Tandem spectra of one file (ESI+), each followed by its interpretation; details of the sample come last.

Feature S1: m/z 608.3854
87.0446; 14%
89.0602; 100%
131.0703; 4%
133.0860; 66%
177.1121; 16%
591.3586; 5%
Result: Level 3: C26H54O14 | [M+NH4]+ | HO-PEG13-OH or isomer | OCCOCCOCCOCCOCCOCCOCCOCCOCCOCCOCCOCCOCCO. Elutes at 4.6 min.
Annotated peaks: 177.1121 = C8H17O4+; 89.0602 = C4H9O2+; 87.0446 = C4H7O2+

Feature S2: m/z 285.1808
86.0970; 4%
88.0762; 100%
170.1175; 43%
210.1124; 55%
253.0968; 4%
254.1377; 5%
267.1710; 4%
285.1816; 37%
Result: Ion formula probably C14H25N2O4+. (p = 0.82). Elutes at 4.6 min.
Annotated peaks: 285.1816 = C14H25N2O4+ (precursor); 267.1710 = C14H23N2O3+ loss of H2O; 210.1124 = C11H16NO3+ loss of C3H9NO; 170.1175 = C9H16NO2+; 88.0762 = C4H10NO+; 86.0970 = C5H12N+

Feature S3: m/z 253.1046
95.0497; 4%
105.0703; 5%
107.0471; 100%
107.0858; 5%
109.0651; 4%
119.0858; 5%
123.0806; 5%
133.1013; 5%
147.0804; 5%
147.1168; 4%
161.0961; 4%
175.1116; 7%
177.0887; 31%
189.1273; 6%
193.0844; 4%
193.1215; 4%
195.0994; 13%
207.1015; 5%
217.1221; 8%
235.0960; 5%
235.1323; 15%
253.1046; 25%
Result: Ion formula C11H18NaO5+; adduct and structure open. Another ion of the same compound would help confirm this. (p = 0.95). Elutes at 4.6 min.
Annotated peaks: 253.1046 = C11H18NaO5+ (precursor); 195.0994 = C9H16NaO3+ loss of C2H2O2; 193.0844 = C9H14NaO3+ loss of C2H4O2; 177.0887 = C9H14NaO2+ loss of C2H4O3; 161.0961 = C11H13O+ loss of H5NaO4; 147.0804 = C10H11O+; 123.0806 = C8H11O+; 119.0858 = C9H11+; 109.0651 = C7H9O+; 107.0858 = C8H11+; 107.0471 = C5H8NaO+; 105.0703 = C8H9+; 95.0497 = C6H7O+

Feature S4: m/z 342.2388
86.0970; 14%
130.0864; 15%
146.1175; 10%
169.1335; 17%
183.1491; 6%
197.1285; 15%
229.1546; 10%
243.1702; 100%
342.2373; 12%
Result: Ion C17H32N3O4+, likely [M+H]+ of C17H31N3O4; structure open. (p = 0.98). Elutes at 4.6 min.
Annotated peaks: 342.2373 = C17H32N3O4+ (precursor); 243.1702 = C12H23N2O3+ loss of C5H9NO; 229.1546 = C11H21N2O3+; 197.1285 = C10H17N2O2+; 183.1491 = C10H19N2O+; 169.1335 = C9H17N2O+; 146.1175 = C7H16NO2+; 130.0864 = C6H12NO2+; 86.0970 = C5H12N+

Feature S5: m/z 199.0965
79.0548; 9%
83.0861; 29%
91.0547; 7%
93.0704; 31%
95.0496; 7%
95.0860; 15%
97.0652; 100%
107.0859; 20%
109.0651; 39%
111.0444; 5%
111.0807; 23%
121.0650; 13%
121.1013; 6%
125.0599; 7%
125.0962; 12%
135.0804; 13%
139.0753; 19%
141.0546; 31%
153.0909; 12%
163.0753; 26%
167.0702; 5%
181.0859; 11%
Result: Ion formula C10H15O4+; adduct and structure open. (p = 1.00). Elutes at 4.6 min.
Annotated peaks: 181.0859 = C10H13O3+ loss of H2O; 167.0702 = C9H11O3+ loss of CH4O; 163.0753 = C10H11O2+ loss of 2 H2O; 153.0909 = C9H13O2+ loss of CH2O2; 141.0546 = C7H9O3+ loss of C3H6O; 139.0753 = C8H11O2+ loss of C2H4O2; 125.0962 = C8H13O+ loss of C2H2O3; 125.0599 = C7H9O2+ loss of C3H6O2; 121.0650 = C8H9O+ loss of C2H6O3; 111.0807 = C7H11O+ loss of C3H4O3; 111.0444 = C6H7O2+ loss of C4H8O2; 109.0651 = C7H9O+ loss of C3H6O3; 107.0859 = C8H11+ loss of C2H4O4; 97.0652 = C6H9O+; 95.0860 = C7H11+; 95.0496 = C6H7O+; 93.0704 = C7H9+; 91.0547 = C7H7+; 83.0861 = C6H11+; 79.0548 = C6H7+

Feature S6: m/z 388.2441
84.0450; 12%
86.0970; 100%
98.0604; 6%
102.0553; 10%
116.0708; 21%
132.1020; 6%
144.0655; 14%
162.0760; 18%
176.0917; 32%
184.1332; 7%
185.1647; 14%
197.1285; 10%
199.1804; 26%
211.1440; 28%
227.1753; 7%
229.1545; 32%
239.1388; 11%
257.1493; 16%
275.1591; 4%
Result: Ion C18H34N3O6+, likely [M+H]+ of C18H33N3O6; structure open. (p = 1.00). Elutes at 4.6 min.
Annotated peaks: 257.1493 = C12H21N2O4+; 239.1388 = C12H19N2O3+; 229.1545 = C11H21N2O3+; 227.1753 = C12H23N2O2+; 211.1440 = C11H19N2O2+; 199.1804 = C11H23N2O+; 197.1285 = C10H17N2O2+; 185.1647 = C10H21N2O+; 184.1332 = C10H18NO2+; 176.0917 = C7H14NO4+; 162.0760 = C6H12NO4+; 144.0655 = C6H10NO3+; 132.1020 = C6H14NO2+; 116.0708 = C5H10NO2+; 102.0553 = C4H8NO2+; 98.0604 = C5H8NO+; 86.0970 = C5H12N+; 84.0450 = C4H6NO+

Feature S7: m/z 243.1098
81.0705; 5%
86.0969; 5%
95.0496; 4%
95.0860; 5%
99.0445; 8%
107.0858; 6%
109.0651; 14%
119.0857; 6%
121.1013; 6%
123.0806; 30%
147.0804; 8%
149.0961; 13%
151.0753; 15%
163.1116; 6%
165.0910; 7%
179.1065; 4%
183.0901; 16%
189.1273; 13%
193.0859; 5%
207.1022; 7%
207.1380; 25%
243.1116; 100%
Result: Ion C12H16N2NaO2+, likely [M+Na]+ of C12H16N2O2; structure open. Likely class: Benzene and substituted derivatives. Another ion of the same compound would help confirm this. (p = 0.91). Elutes at 4.7 min.
Annotated peaks: 243.1116 = C12H16N2NaO2+ (precursor); 183.0901 = C10H12N2Na+ loss of C2H4O2; 179.1065 = C11H15O2+ loss of CHN2Na; 165.0910 = C10H13O2+ loss of C2H3N2Na; 163.1116 = C11H15O+ loss of CHN2NaO; 151.0753 = C9H11O2+ loss of C3H5N2Na; 149.0961 = C10H13O+ loss of C2H3N2NaO; 147.0804 = C10H11O+ loss of C2H5N2NaO; 123.0806 = C8H11O+; 119.0857 = C9H11+; 109.0651 = C7H9O+; 107.0858 = C8H11+; 99.0445 = C5H7O2+; 95.0860 = C7H11+; 95.0496 = C6H7O+; 86.0969 = C5H12N+; 81.0705 = C6H9+

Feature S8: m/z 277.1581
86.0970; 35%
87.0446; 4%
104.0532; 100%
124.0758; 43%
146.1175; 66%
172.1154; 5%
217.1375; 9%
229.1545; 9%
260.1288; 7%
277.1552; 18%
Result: Ion C12H25N2O3S+, likely [M+H]+ of C12H24N2O3S; structure open. Likely class: Carboxylic acids and derivatives. (p = 0.96). Elutes at 4.7 min.
Annotated peaks: 277.1552 = C12H25N2O3S+ (precursor); 229.1545 = C11H21N2O3+ loss of CH4S; 217.1375 = C10H21N2OS+ loss of C2H4O2; 172.1154 = C9H18NS+; 146.1175 = C7H16NO2+; 124.0758 = C7H10NO+; 104.0532 = C4H10NS+; 87.0446 = C4H7O2+; 86.0970 = C5H12N+

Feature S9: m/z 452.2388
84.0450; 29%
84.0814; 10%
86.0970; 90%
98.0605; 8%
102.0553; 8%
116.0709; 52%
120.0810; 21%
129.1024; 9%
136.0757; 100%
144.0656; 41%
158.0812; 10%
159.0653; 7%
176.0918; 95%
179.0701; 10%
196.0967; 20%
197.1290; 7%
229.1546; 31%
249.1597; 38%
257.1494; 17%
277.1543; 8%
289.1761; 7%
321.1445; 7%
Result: Ion C22H34N3O7+, likely [M+H]+ of C22H33N3O7; structure open. (p = 0.99). Elutes at 4.8 min.
Annotated peaks: 321.1445 = C16H21N2O5+; 289.1761 = C13H25N2O5+; 277.1543 = C15H21N2O3+; 257.1494 = C12H21N2O4+; 249.1597 = C14H21N2O2+; 229.1546 = C11H21N2O3+; 197.1290 = C10H17N2O2+; 196.0967 = C10H14NO3+; 179.0701 = C10H11O3+; 176.0918 = C7H14NO4+; 159.0653 = C7H11O4+; 158.0812 = C7H12NO3+; 144.0656 = C6H10NO3+; 136.0757 = C8H10NO+; 129.1024 = C6H13N2O+; 120.0810 = C8H10N+; 116.0709 = C5H10NO2+; 102.0553 = C4H8NO2+; 98.0605 = C5H8NO+; 86.0970 = C5H12N+; 84.0814 = C5H10N+; 84.0450 = C4H6NO+

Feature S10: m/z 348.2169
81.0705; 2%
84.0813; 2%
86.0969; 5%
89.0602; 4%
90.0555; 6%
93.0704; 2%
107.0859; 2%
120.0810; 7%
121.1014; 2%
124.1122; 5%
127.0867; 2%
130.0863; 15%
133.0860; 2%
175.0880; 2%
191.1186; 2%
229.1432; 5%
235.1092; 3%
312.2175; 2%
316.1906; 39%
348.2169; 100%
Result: Ion formula C20H30NO4+; adduct and structure open. (p = 0.99). Elutes at 4.8 min.
Annotated peaks: 348.2169 = C20H30NO4+ (precursor); 316.1906 = C19H26NO3+ loss of CH4O; 229.1432 = C12H21O4+; 130.0863 = C6H12NO2+; 124.1122 = C8H14N+; 120.0810 = C8H10N+; 107.0859 = C8H11+; 93.0704 = C7H9+; 90.0555 = C3H8NO2+; 86.0969 = C5H12N+; 84.0813 = C5H10N+; 81.0705 = C6H9+

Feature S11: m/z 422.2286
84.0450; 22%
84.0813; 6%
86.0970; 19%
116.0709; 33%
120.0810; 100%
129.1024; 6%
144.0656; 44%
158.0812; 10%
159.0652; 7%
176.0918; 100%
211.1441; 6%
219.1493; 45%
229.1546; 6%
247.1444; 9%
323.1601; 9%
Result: Ion C21H32N3O6+, likely [M+H]+ of C21H31N3O6; structure open. (p = 0.97). Elutes at 4.9 min.
Annotated peaks: 323.1601 = C16H23N2O5+ loss of C5H9NO; 247.1444 = C14H19N2O2+; 229.1546 = C11H21N2O3+; 219.1493 = C13H19N2O+; 211.1441 = C11H19N2O2+; 176.0918 = C7H14NO4+; 159.0652 = C7H11O4+; 158.0812 = C7H12NO3+; 144.0656 = C6H10NO3+; 129.1024 = C6H13N2O+; 120.0810 = C8H10N+; 116.0709 = C5H10NO2+; 86.0970 = C5H12N+; 84.0813 = C5H10N+; 84.0450 = C4H6NO+

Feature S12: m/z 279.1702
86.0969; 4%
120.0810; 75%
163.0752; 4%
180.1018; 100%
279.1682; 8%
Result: Ion C15H23N2O3+, likely [M+H]+ of C15H22N2O3; structure open. (p = 0.95). Elutes at 4.9 min.
Annotated peaks: 279.1682 = C15H23N2O3+ (precursor); 180.1018 = C10H14NO2+ loss of C5H9NO; 163.0752 = C10H11O2+; 120.0810 = C8H10N+; 86.0969 = C5H12N+
Structure candidates for C15H22N2O3 [M+H]+, most likely first: 19% COC(=O)C(Cc1ccccc1)NC(=O)C(N)C(C)C; 81% none of these

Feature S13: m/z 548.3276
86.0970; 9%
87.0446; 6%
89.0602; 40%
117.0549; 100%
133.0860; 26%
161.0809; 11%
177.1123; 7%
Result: Ion formula C23H50NO13+; adduct and structure open. Likely class: Carboxylic acids and derivatives. (p = 1.00). Elutes at 4.9 min.
Annotated peaks: 177.1123 = C8H17O4+; 161.0809 = C7H13O4+; 117.0549 = C5H9O3+; 89.0602 = C4H9O2+; 87.0446 = C4H7O2+

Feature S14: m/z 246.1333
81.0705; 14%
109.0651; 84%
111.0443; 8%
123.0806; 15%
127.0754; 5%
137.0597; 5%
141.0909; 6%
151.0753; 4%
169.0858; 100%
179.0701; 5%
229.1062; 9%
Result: Ion C11H20NO5+, likely [M+NH4]+ of C11H16O5; structure open. (p = 0.99). Elutes at 5.0 min.
Annotated peaks: 229.1062 = C11H17O5+ loss of NH3; 179.0701 = C10H11O3+ loss of CH9NO2; 169.0858 = C9H13O3+ loss of C2H7NO2; 151.0753 = C9H11O2+ loss of C2H9NO3; 141.0909 = C8H13O2+; 137.0597 = C8H9O2+; 127.0754 = C7H11O2+; 123.0806 = C8H11O+; 111.0443 = C6H7O2+; 109.0651 = C7H9O+; 81.0705 = C6H9+

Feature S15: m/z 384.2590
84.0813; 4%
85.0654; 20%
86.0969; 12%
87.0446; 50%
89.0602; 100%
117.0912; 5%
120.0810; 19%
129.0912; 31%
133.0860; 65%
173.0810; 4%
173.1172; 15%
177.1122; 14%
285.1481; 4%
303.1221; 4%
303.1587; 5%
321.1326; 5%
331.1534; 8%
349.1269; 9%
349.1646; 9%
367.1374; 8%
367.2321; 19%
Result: Ion C17H38NO8+, likely [M+NH4]+ of C17H34O8; structure open. Likely class: Organooxygen compounds. (p = 0.98). Elutes at 5.0 min.
Annotated peaks: 367.2321 = C17H35O8+ loss of NH3; 177.1122 = C8H17O4+; 173.1172 = C9H17O3+; 173.0810 = C8H13O4+; 129.0912 = C7H13O2+; 117.0912 = C6H13O2+; 89.0602 = C4H9O2+; 87.0446 = C4H7O2+; 85.0654 = C5H9O+
Structure candidates for C17H34O8 [M+NH4]+, most likely first: 45% C=CCOCCOCCOCCOCCOCCOCCOCCO; 3% C=C(C)OCCOCCOCCOCCOCCOCCOCCO; 52% none of these

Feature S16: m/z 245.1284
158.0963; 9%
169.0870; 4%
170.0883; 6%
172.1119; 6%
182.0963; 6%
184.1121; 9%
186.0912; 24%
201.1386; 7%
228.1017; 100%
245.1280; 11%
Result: Ion formula C14H17N2O2+; adduct and structure open. Likely class: Indoles and derivatives. (p = 1.00). Elutes at 5.0 min.
Annotated peaks: 245.1280 = C14H17N2O2+ (precursor); 228.1017 = C14H14NO2+ loss of NH3; 201.1386 = C13H17N2+ loss of CO2; 186.0912 = C12H12NO+ loss of C2H5NO; 184.1121 = C13H14N+ loss of CH3NO2; 182.0963 = C13H12N+ loss of CH5NO2; 172.1119 = C12H14N+ loss of C2H3NO2; 158.0963 = C11H12N+ loss of C3H5NO2

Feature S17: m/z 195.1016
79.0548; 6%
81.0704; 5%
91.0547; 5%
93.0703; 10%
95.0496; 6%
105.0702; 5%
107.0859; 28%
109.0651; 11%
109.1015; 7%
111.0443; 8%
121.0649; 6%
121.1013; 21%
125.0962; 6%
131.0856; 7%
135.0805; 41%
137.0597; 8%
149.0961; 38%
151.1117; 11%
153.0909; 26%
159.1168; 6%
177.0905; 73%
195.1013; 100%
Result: Level 3: related to the [M+H]+ ion of Terrecyclic Acid, C=C1C(=O)CC2C3CCC(C(=O)O)C12CC3(C)C, with -C4H6 (-54.0470 Da). That gives C11H14O3 ([M+H]+). Treat the relationship as a lead only. Elutes at 5.0 min.
Annotated peaks: 195.1013 = C11H15O3+ (precursor); 177.0905 = C11H13O2+ loss of H2O; 153.0909 = C9H13O2+ loss of C2H2O; 149.0961 = C10H13O+ loss of CH2O2; 121.0649 = C8H9O+ loss of C3H6O2; 111.0443 = C6H7O2+ loss of C5H8O; 109.0651 = C7H9O+ loss of C4H6O2; 107.0859 = C8H11+ loss of C3H4O3; 105.0702 = C8H9+ loss of C3H6O3; 93.0703 = C7H9+; 91.0547 = C7H7+; 81.0704 = C6H9+; 79.0548 = C6H7+

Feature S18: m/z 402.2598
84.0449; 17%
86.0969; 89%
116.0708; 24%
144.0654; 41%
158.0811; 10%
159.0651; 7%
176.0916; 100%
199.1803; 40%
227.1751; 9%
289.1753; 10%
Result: Ion C19H36N3O6+, likely [M+H]+ of C19H35N3O6; structure open. (p = 0.99). Elutes at 5.0 min.
Annotated peaks: 289.1753 = C13H25N2O5+; 227.1751 = C12H23N2O2+; 199.1803 = C11H23N2O+; 176.0916 = C7H14NO4+; 159.0651 = C7H11O4+; 158.0811 = C7H12NO3+; 144.0654 = C6H10NO3+; 116.0708 = C5H10NO2+; 86.0969 = C5H12N+; 84.0449 = C4H6NO+

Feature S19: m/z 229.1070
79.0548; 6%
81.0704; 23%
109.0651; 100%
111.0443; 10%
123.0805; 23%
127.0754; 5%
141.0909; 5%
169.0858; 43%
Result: Ion C11H17O5+, likely [M+H]+ of C11H16O5; structure open. (p = 0.96). Elutes at 5.0 min.
Annotated peaks: 169.0858 = C9H13O3+ loss of C2H4O2; 141.0909 = C8H13O2+ loss of C3H4O3; 127.0754 = C7H11O2+; 123.0805 = C8H11O+; 111.0443 = C6H7O2+; 109.0651 = C7H9O+; 81.0704 = C6H9+; 79.0548 = C6H7+

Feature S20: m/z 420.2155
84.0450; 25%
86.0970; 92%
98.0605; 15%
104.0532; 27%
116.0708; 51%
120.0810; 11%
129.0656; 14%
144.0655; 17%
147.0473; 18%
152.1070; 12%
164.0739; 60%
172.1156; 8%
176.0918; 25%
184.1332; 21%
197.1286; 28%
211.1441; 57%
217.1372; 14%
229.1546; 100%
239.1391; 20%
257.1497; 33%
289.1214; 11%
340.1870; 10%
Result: Ion C18H34N3O6S+, likely [M+H]+ of C18H33N3O6S; structure open. (p = 0.91). Elutes at 5.1 min.
Annotated peaks: 340.1870 = C16H26N3O5+ loss of C2H8OS; 289.1214 = C12H21N2O4S+; 257.1497 = C12H21N2O4+; 239.1391 = C12H19N2O3+; 229.1546 = C11H21N2O3+; 217.1372 = C10H21N2OS+; 211.1441 = C11H19N2O2+; 197.1286 = C10H17N2O2+; 184.1332 = C10H18NO2+; 176.0918 = C7H14NO4+; 172.1156 = C9H18NS+; 164.0739 = C6H14NO2S+; 152.1070 = C9H14NO+; 147.0473 = C6H11O2S+; 144.0655 = C6H10NO3+; 129.0656 = C5H9N2O2+; 120.0810 = C8H10N+; 116.0708 = C5H10NO2+; 104.0532 = C4H10NS+; 98.0605 = C5H8NO+; 86.0970 = C5H12N+; 84.0450 = C4H6NO+

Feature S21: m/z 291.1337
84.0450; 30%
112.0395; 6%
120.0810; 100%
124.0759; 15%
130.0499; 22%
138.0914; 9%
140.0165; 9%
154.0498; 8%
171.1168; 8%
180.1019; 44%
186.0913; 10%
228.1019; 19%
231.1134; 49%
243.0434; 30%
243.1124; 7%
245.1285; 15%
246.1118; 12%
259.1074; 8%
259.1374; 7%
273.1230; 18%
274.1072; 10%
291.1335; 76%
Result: Ion formula C15H19N2O4+; adduct and structure open. (p = 0.99). Elutes at 5.1 min.
Annotated peaks: 291.1335 = C15H19N2O4+ (precursor); 274.1072 = C15H16NO4+ loss of NH3; 273.1230 = C15H17N2O3+ loss of H2O; 259.1074 = C14H15N2O3+ loss of CH4O; 246.1118 = C14H16NO3+ loss of CH3NO; 245.1285 = C14H17N2O2+ loss of CH2O2; 243.1124 = C14H15N2O2+ loss of CH4O2; 231.1134 = C13H15N2O2+ loss of C2H4O2; 228.1019 = C14H14NO2+ loss of CH5NO2; 186.0913 = C12H12NO+; 180.1019 = C10H14NO2+; 171.1168 = C13H15+; 154.0498 = C7H8NO3+; 138.0914 = C8H12NO+; 130.0499 = C5H8NO3+; 124.0759 = C7H10NO+; 120.0810 = C8H10N+; 112.0395 = C5H6NO2+; 84.0450 = C4H6NO+

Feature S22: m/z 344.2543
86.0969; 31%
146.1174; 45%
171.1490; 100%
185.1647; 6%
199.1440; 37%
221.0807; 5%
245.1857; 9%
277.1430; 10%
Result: Ion C17H34N3O4+, likely [M+H]+ of C17H33N3O4; structure open. (p = 0.99). Elutes at 5.1 min.
Annotated peaks: 245.1857 = C12H25N2O3+ loss of C5H9NO; 199.1440 = C10H19N2O2+; 185.1647 = C10H21N2O+; 171.1490 = C9H19N2O+; 146.1174 = C7H16NO2+; 86.0969 = C5H12N+

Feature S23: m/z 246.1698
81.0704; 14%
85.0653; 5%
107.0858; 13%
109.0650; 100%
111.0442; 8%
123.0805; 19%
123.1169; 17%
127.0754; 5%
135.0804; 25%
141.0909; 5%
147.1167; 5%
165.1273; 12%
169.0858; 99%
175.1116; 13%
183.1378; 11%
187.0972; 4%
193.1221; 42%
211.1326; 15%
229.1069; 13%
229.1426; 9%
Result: Ion formula C12H24NO4+; adduct and structure open. (p = 1.00). Elutes at 5.2 min.
Annotated peaks: 211.1326 = C12H19O3+ loss of H2O + NH3; 193.1221 = C12H17O2+ loss of 2 H2O + NH3; 187.0972 = C9H15O4+ loss of C3H9N; 183.1378 = C11H19O2+ loss of CH5NO2; 175.1116 = C12H15O+ loss of H9NO3; 169.0858 = C9H13O3+ loss of C3H11NO; 165.1273 = C11H17O+ loss of CH7NO3; 147.1167 = C11H15+ loss of CH9NO4; 141.0909 = C8H13O2+; 127.0754 = C7H11O2+; 123.1169 = C9H15+; 123.0805 = C8H11O+; 111.0442 = C6H7O2+; 109.0650 = C7H9O+; 107.0858 = C8H11+; 85.0653 = C5H9O+; 81.0704 = C6H9+

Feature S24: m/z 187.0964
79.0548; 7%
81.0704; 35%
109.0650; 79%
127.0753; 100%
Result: Ion formula C9H15O4+; adduct and structure open. (p = 1.00). Elutes at 5.2 min.
Annotated peaks: 127.0753 = C7H11O2+ loss of C2H4O2; 109.0650 = C7H9O+ loss of C2H6O3; 81.0704 = C6H9+; 79.0548 = C6H7+

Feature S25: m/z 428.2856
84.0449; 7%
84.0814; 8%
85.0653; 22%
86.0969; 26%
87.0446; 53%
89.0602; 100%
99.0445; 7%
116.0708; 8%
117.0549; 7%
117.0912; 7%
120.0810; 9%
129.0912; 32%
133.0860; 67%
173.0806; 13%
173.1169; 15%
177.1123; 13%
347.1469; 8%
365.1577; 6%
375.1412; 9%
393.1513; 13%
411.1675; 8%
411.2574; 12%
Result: Ion formula C19H42NO9+; adduct and structure open. Likely class: Organooxygen compounds. (p = 0.99). Elutes at 5.2 min.
Annotated peaks: 177.1123 = C8H17O4+; 173.1169 = C9H17O3+; 173.0806 = C8H13O4+; 129.0912 = C7H13O2+; 117.0912 = C6H13O2+; 117.0549 = C5H9O3+; 99.0445 = C5H7O2+; 89.0602 = C4H9O2+; 87.0446 = C4H7O2+; 85.0653 = C5H9O+

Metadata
Source given for the study: environmental samples
Acquired on: Q Exactive
Run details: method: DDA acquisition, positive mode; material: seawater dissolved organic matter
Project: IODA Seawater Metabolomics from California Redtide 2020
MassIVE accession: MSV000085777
